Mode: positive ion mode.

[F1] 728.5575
dominant: 337.2747 [C21H37O3+] / 339.2906 [C21H39O3+]
intermediate: 294.3106 / 338.2788 / 392.2878 / 587.5366
minor: 93.0746 / 109.1039 / 184.0719 / 245.2332 / 292.2990 [C20H38N+] / 307.3032 / 313.2728 [C19H37O3+] / 340.2906 / 361.2714 / 362.2790 / 363.2884 [C23H39O3+] / 390.2719 / 585.5262 [C39H69O3+ (C2H10NO4P lost)] / 589.5511 / 590.5590 / 591.5658
Composition C41H79NO7P+; not identified further. Likely class: Glycerophospholipids. Confidence 0.98. Retention time: 7.1 min.

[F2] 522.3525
dominant: 184.0728
intermediate: 339.2887 [C21H39O3+ (C5H14NO4P lost)]
minor: 86.1223 / 95.0880 / 96.0906 / 104.1079 [C5H14NO+] / 125.0095 / 155.0392 / 165.1651 [C12H21+] / 168.0044 / 173.0235 / 185.0800 / 186.0804 / 222.1158 / 237.1109 / 264.2793 / 265.2466 / 330.9702 / 337.2660 / 352.2827 / 498.2138 / 522.3476
[M+H]+ of LPC 18:1, C26H52NO7P (rule-based lipid annotation). Retention time: 7.1 min.

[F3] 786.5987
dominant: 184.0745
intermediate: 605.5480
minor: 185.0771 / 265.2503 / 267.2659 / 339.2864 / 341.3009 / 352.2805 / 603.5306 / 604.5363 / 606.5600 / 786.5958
[M+H]+ of PC 36:2, C44H84NO8P (rule-based lipid annotation). Sum composition; the individual chains are not resolved. Retention time: 7.3 min.

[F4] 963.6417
dominant: 482.3221
intermediate: 341.3048 [C21H41O3+] / 464.3113 / 483.3258
minor: 342.3070 / 421.2673 / 465.3152 / 484.3273
Composition C46H97N2O14P2+; not identified further. Likely class: Glycerophospholipids. Confidence 0.95. Retention time: 7.3 min.

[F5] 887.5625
dominant: 627.5326 [C41H71O4+]
intermediate: 341.3012 / 628.5366 / 629.5528 [C41H73O4+]
minor: 109.1043 / 135.1180 / 203.1813 [C15H23+] / 204.1955 / 267.2694 / 269.2314 / 283.0232 / 339.2901 [C21H39O3+] / 341.3862 / 342.2967 / 395.3141 / 483.3336 [C27H47O7+] / 546.3519 / 625.5075 [C37H69O7+] / 626.5195 / 630.5396 / 631.5644 [C41H75O4+] / 820.5321
Ion C47H84O13P+, likely [M+H]+ of C47H83O13P; structure open. Likely class: Glycerophospholipids. Confidence 0.93. Retention time: 7.4 min.

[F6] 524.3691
dominant: 184.0738
intermediate: 104.1097
minor: 86.1007 / 125.0018 / 185.0768 / 258.1095 [C8H21NO6P+] / 341.3041 [C21H41O3+ (C5H14NO4P lost)] / 342.3064 / 506.3591 [C26H53NO6P+ (H2O lost)] / 524.3678 [precursor]
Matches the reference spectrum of LPC 18:0: C26H54NO7P, ion [M+H]+. Branching and the place of the chain on the backbone are not determined. Compound class: lysophosphatidylcholine. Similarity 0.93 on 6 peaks. Retention time: 7.4 min.

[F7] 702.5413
dominant: 339.2894 [C21H39O3+]
intermediate: 184.0754 / 340.2912
minor: 95.0888 / 97.0693 / 104.1081 / 109.1019 / 121.1042 / 123.1206 / 163.1506 / 185.0784 / 265.2478 / 266.2819 / 279.2696 [C19H35O+] / 280.2744 / 284.2874 / 308.2973 [C20H38NO+] / 313.2737 [C19H37O3+] / 341.2950 / 364.2604 [C18H39NO4P+] / 561.5195 / 563.5491
Composition C39H77NO7P+; not identified further. Likely class: Glycerophospholipids. Confidence 1.00. Retention time: 7.4 min.

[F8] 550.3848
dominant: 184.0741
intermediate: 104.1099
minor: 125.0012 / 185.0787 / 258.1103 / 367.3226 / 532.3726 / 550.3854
[M+H]+ of LPC 20:1, C28H56NO7P. Confidence 1.00. Retention time: 7.5 min.

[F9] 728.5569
dominant: 337.2727 [C21H37O3+] / 339.2886 [C21H39O3+]
intermediate: 338.2790 / 392.2899 / 589.5543 [C39H73O3+ (C2H6NO4P lost)]
minor: 81.0737 / 121.1008 [C9H13+] / 135.1178 [C10H15+] / 163.1479 [C12H19+] / 184.0735 / 265.2532 [C18H33O+] / 294.3137 / 306.2782 [C20H36NO+] / 307.2956 / 308.3002 / 340.2901 / 363.2869 / 390.2738 / 587.5372 / 588.5530 [C35H75NO3P+ (C6H4O4 lost)] / 590.5516 [C38H72NO3+ (C3H7O4P lost)] / 591.5668
Composition C41H79NO7P+; not identified further. Likely class: Glycerophospholipids. Confidence 1.00. Retention time: 7.6 min.

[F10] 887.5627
dominant: 627.5306
intermediate: 283.0184 / 341.3029 / 628.5343 / 629.5454 / 630.5484
minor: 97.1053 / 159.0750 / 171.1203 / 184.0723 / 185.0881 / 203.1841 / 267.2696 [C18H35O+] / 269.2229 / 277.2890 / 339.2899 / 342.3082 / 421.2715 / 606.5379 / 626.5221 / 695.4409 / 885.5424
Ion C47H84O13P+, likely [M+H]+ of C47H83O13P; structure open. Likely class: Glycerophospholipids. Confidence 0.95. Retention time: 7.9 min.

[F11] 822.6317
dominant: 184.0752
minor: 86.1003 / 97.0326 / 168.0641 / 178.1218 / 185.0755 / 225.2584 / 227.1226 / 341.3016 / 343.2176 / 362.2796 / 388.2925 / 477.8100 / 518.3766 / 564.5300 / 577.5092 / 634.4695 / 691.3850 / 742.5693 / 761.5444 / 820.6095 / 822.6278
Level 3: PC O-40:5 | C48H88NO7P | [M+H]+. Only the total of carbons and double bonds is known. Retention time: 7.9 min.

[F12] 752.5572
dominant: 361.2724 [C23H37O3+]
intermediate: 184.0747 / 362.2757 / 390.2763 [C20H41NO4P+] / 392.2856 / 613.5534 [C41H73O3+ (C2H6NO4P lost)]
minor: 109.1062 / 119.0867 [C9H11+] / 121.1029 / 135.1171 [C10H15+] / 149.1357 / 175.1462 / 185.0775 / 294.3114 / 307.3008 [C21H39O+] / 330.2823 / 339.2861 / 363.2849 / 385.2719 [C18H42O6P+] / 389.3052 [C25H41O3+] / 393.2893 / 611.5333
Composition C43H79NO7P+; not identified further. Likely class: Glycerophospholipids. Confidence 0.99. Retention time: 8.0 min.

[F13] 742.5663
dominant: 184.0740
intermediate: 605.5465
minor: 185.0765 / 337.2693 / 339.2876 / 603.5338 [C39H71O4+ (C3H10NO3P lost)] / 604.5432 / 683.4858
Ion C42H81NO7P+, likely [M+H]+ of C42H80NO7P; structure open. Likely class: Glycerophospholipids. Confidence 0.92. Retention time: 8.0 min.

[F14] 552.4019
dominant: 184.0733
intermediate: 104.1071 [C5H14NO+] / 552.3979 [precursor]
minor: 105.1136 / 125.0013 / 129.0552 [C6H9O3+] / 130.0992 / 151.0737 / 185.0794 / 221.1223 / 223.0620 / 245.1077 / 259.0866 / 343.1922 / 355.0616 / 369.3323 / 409.2946 / 447.3421 / 448.3446 [C27H46NO4+ (CH13O3P lost)] / 475.3238 / 477.2540 / 534.3986
Level 3: LPC 20:0 | C28H58NO7P | [M+H]+. Branching and the place of the chain on the backbone are not determined. Retention time: 8.1 min.

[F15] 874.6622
dominant: 184.0740
minor: 182.1286 / 185.0617 / 185.0782 / 203.1823 / 224.1081 [C15H14NO+] / 271.1138 [C20H15O+] / 352.2805 / 366.1423 / 469.1943 / 483.3217 / 520.4064 / 521.1863 / 592.4666 / 601.5136 / 603.5440 / 626.6028 / 764.0367 / 809.5656 / 813.5936 / 815.5804 / 872.6633
Lipid: PC O-44:7 (C52H92NO7P, [M+H]+). Sum composition; the individual chains are not resolved. Retention time: 8.2 min.

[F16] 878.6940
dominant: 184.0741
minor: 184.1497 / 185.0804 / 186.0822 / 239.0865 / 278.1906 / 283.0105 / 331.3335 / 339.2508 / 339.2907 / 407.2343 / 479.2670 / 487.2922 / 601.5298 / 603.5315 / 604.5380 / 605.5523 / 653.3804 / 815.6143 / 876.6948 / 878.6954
Level 3: PC O-44:5 | C52H96NO7P | [M+H]+. Retention time: 8.3 min.

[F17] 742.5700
dominant: 184.0743
minor: 603.5336 [C39H71O4+ (C3H10NO3P lost)] / 604.5367 / 605.5479 / 683.4949 / 684.4988 / 742.5648
ether phosphatidylcholine; PC O-34:3; C42H80NO7P; [M+H]+. Retention time: 8.4 min.

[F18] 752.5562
dominant: 184.0737 / 361.2724 [C23H37O3+]
intermediate: 185.0779 / 337.2751 [C21H37O3+] / 362.2770 / 392.2924 [C20H43NO4P+] / 613.5557 [C41H73O3+ (C2H6NO4P lost)]
minor: 119.0886 / 135.1166 [C10H15+] / 186.0774 / 203.1775 / 294.3173 [C20H40N+] / 307.2995 [C21H39O+] / 339.2882 [C21H39O3+] / 363.2845 / 385.2692 / 387.2906 [C25H39O3+] / 389.2993 / 611.5404 [C41H71O3+ (C2H8NO4P lost)] / 612.5358 [C40H70NO3+ (C3H9O4P lost)] / 707.4994 [C41H72O7P+ (C2H7N lost)] / 748.6178
Composition C43H79NO7P+; not identified further. Likely class: Glycerophospholipids. Confidence 0.99. Retention time: 8.5 min.

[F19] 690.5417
dominant: 184.0730
minor: 99.0457 / 169.0958 / 184.1127 [C13H14N+] / 185.1182 [C10H17O3+] / 233.1152 / 264.2462 / 270.2744 / 279.1679 / 308.2946 [C20H38NO+] / 313.2661 / 314.2834 [C22H36N+] / 331.2612 / 332.1782 / 339.2789 / 340.2896 / 369.2148 / 385.2013 / 461.3080 / 465.3358 [C24H50O6P+] / 500.3049 / 507.4039
Level 3: PC O-30:1 | C38H76NO7P | [M+H]+. Sum composition; the individual chains are not resolved. Retention time: 8.7 min.

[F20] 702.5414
dominant: 339.2884 [C21H39O3+]
intermediate: 184.0751 / 337.2722 / 340.2913 / 364.2589
minor: 95.0887 / 109.1049 / 121.1029 / 247.2410 / 265.2526 [C18H33O+] / 266.2817 / 279.2662 / 280.2690 / 313.2729 [C19H37O3+] / 338.2753 / 341.2938 / 365.2628 / 438.2941 / 561.5226 [C37H69O3+ (C2H8NO4P lost)] / 562.5294 / 563.5358 / 564.5408
Composition C39H77NO7P+; not identified further. Likely class: Glycerophospholipids. Confidence 1.00. Retention time: 9.0 min.

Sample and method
Organism or sample type: Homo sapiens
Instrument: maXis
Sample: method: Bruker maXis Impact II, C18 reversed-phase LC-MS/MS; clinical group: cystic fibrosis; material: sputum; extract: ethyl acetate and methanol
Dataset: Longitudinal CF Sputum Samples
Keywords: Cystic Fibrosis
